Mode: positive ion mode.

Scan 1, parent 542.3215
(86.0974 1%) (104.1075 5%)(C5H14NO+) (125.0000 1%) (184.0729 35%)(C5H15NO4P+) (469.1178 1%) (524.3109 12%)(C28H47NO6P+ (H2O lost)) (525.1783 2%) (540.5955 1%) (542.3217 100%)(C28H49NO7P+ (precursor))
What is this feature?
Fragments are those of a lysophosphatidylcholine. Mass fits LPC 20:5, C28H48NO7P, as [M+H]+. Retention 1.0 min.

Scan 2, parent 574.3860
(104.1067 2%)(C5H14NO+) (149.0238 11%)(C8H5O3+) (184.0729 10%)(C5H15NO4P+) (205.0863 10%)(C12H13O3+) (279.1575 34%)(C16H23O4+) (296.1841 2%)(C16H26NO4+) (492.3350 3%) (515.3027 2%) (556.3715 4%) (572.5592 1%) (574.3839 100%)(C30H57NO7P+ (precursor))
Best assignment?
LPC 22:3, C30H56NO7P, [M+H]+; lysophosphatidylcholine by its class-specific fragments. Retention 2.3 min.

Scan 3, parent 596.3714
(104.1068 3%)(C5H14NO+) (125.0013 1%) (184.0727 18%)(C5H15NO4P+) (258.1114 1%) (478.2598 1%) (478.3219 1%) (496.3376 19%)(C24H51NO7P+) (497.3427 2%) (534.2814 5%) (536.2878 1%) (578.3557 6%) (579.1488 1%) (579.1717 2%) (596.3699 100%)(C32H55NO7P+ (precursor))
Annotation?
[M+H]+ of LPC 24:6, C32H54NO7P (rule-based lipid annotation). The chain is known only by its carbons and double bonds. Retention 1.7 min.

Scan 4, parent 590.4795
(124.0117 1%) (133.0941 1%) (247.1992 2%) (334.2392 14%)(C17H36NO3S+) (348.2589 7%)(C18H38NO3S+) (352.2511 28%)(C17H38NO4S+) (366.2661 13%)(C18H40NO4S+) (385.3396 1%) (463.0597 1%) (479.0765 2%) (520.0948 1%) (520.1133 3%) (572.4650 17%) (573.4135 2%) (588.5896 1%) (590.4775 100%)(C33H68NO5S+ (precursor))
Annotation?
Ion C33H68NO5S+, likely [M+H]+ of C33H67NO5S; structure open. (p = 0.96). Retention 5.2 min.
Structure candidates for C33H67NO5S [M+H]+, most likely first: 2-(hexadecanoylamino)-3-hydroxyheptadecane-1-sulfonic acid, CCCCCCCCCCCCCCCC(=O)NC(CS(=O)(=O)O)C(O)CCCCCCCCCCCCCC 46%; CC(C)CCCCCCCCCCCCC(=O)NC(CS(=O)(=O)O)C(O)CCCCCCCCCCCC(C)C (in silico) 4%; not listed 50%

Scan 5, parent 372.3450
(57.0736 3%) (71.0883 2%) (97.1037 2%) (109.1013 2%) (123.1187 2%) (149.1301 2%) (265.2516 3%) (267.2692 10%)(C18H35O+) (283.2652 4%)(C18H35O2+ (C4H11NO lost)) (337.3082 100%)(C22H41O2+ (H2O + NH3 lost)) (355.1149 8%) (355.3193 76%)(C22H43O3+ (NH3 lost)) (372.3449 15%)(C22H46NO3+ (precursor))
What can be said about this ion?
Composition C22H46NO3+; not identified further. (p = 0.97). Retention 4.7 min.

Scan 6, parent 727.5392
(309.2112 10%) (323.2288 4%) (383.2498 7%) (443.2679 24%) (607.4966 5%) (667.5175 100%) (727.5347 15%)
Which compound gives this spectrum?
Unassigned. Retention 3.3 min.

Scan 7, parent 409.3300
(71.0884 4%) (85.1027 4%) (151.0750 9%)(C9H11O2+) (163.0756 5%)(C10H11O2+) (165.0904 12%)(C10H13O2+) (177.0898 11%)(C11H13O2+) (179.1060 5%)(C11H15O2+) (191.1057 5%)(C12H15O2+) (251.1609 4%) (265.1802 6%)(C16H25O3+) (279.1971 7%)(C17H27O3+) (293.2094 5%)(C18H29O3+) (321.2385 7%) (335.2584 5%)(C21H35O3+ (C4H10O lost)) (373.3098 4%)(C25H41O2+ (2 H2O lost)) (391.3203 7%)(C25H43O3+ (H2O lost)) (392.2888 4%) (409.3288 100%)(C25H45O4+ (precursor))
Annotation?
Level 4: C25H44O4 | [M+H]+. Retention 2.1 min.

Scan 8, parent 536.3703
(104.1084 2%) (124.9992 1%) (165.0328 1%) (183.0419 1%) (184.0723 31%)(C5H15NO4P+) (229.0014 2%) (281.0504 1%) (353.3001 1%) (435.1701 13%) (477.2718 1%) (478.2063 1%) (491.2370 3%) (518.3603 6%)(C27H53NO6P+ (H2O lost)) (519.2520 1%) (519.3979 1%) (536.3685 100%)(C27H55NO7P+ (precursor))
Identity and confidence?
[M+H]+ of LPC 19:1, C27H54NO7P (rule-based lipid annotation). Retention 2.0 min.

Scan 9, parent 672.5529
(253.1962 4%)(C19H25+) (271.2053 2%)(C19H27O+) (293.2261 1%) (307.2414 3%)(C23H31+) (325.2496 3%) (335.2383 6%)(C24H31O+) (341.2465 1%) (353.2485 25%)(C24H33O2+) (371.2571 33%)(C24H35O3+) (389.2678 37%)(C24H37O4+) (393.2990 1%) (414.3020 3%)(C26H40NO3+) (432.3150 9%) (637.5182 4%)(C42H69O4+ (H2O + NH3 lost)) (655.3056 2%) (655.4156 1%) (655.5249 6%)(C42H71O5+ (NH3 lost)) (672.5557 100%)(C42H74NO5+ (precursor))
What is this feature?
Level 4: C42H70O5 | [M+NH4]+. Retention 5.0 min.

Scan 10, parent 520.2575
(104.1074 7%)(C5H14NO+) (147.0199 6%) (184.0734 38%)(C7H15KNO2+) (241.0603 2%) (321.0294 24%)(C15H10KN2O4+) (377.0901 85%)(C19H18KN2O4+) (433.1534 36%)(C23H26KN2O4+ (C5H13N lost)) (447.1689 6%)(C24H28KN2O4+ (C4H11N lost)) (459.2151 8%) (479.1887 2%) (502.3315 15%) (503.2320 100%)(C28H36KN2O4+ (NH3 lost)) (503.4098 5%) (520.2638 47%)
Best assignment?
Ion C28H39KN3O4+; neutral C28H39N3O4, RDBE 11; structure open. Retention 2.6 min.

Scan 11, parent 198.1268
(115.0563 1%) (129.0605 1%) (130.0647 2%)(C9H8N+ (C5H8 lost)) (139.0559 1%) (142.0657 3%)(C10H8N+ (C4H8 lost)) (143.0729 3%) (154.0642 2%)(C11H8N+ (C3H8 lost)) (156.0797 1%) (165.0694 2%) (166.0650 2%) (167.0725 25%) (168.0806 12%)(C12H10N+ (C2H6 lost)) (180.0812 3%) (181.0865 2%) (182.0964 46%)(C13H12N+ (CH4 lost)) (183.1046 2%) (196.1106 2%) (198.1271 100%)(C14H16N+ (precursor))
What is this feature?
Ion C14H16N+, likely [M+H]+ of C14H15N; structure open. (p = 0.83). Retention 1.1 min.

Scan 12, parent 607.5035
(334.2384 10%) (348.2567 5%)(C18H38NO3S+) (352.2519 20%)(C17H38NO4S+) (366.2675 12%)(C18H40NO4S+) (572.4655 10%) (590.4773 100%)(C33H68NO5S+ (NH3 lost)) (607.5093 5%)(C33H71N2O5S+ (precursor))
Best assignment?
Ion C33H71N2O5S+, likely [M+NH4]+ of C33H67NO5S; structure open. (p = 0.96). Retention 5.2 min.
Structure candidates for C33H67NO5S [M+NH4]+, most likely first: 3-hydroxy-2-(pentadecanoylamino)octadecane-1-sulfonic acid, CCCCCCCCCCCCCCCC(O)C(CS(=O)(=O)O)NC(=O)CCCCCCCCCCCCCC 30%; 2-(hexadecanoylamino)-3-hydroxyheptadecane-1-sulfonic acid, CCCCCCCCCCCCCCCC(=O)NC(CS(=O)(=O)O)C(O)CCCCCCCCCCCCCC 22%; CC(C)CCCCCCCCCCCCC(O)C(CS(=O)(=O)O)NC(=O)CCCCCCCCCCCC(C)C 6%; not listed 42%

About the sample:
Source: Mus musculus
Strain: C57BL/6
Time: 16 weeks of age
Treatment: control diet
Material: plasma
Title: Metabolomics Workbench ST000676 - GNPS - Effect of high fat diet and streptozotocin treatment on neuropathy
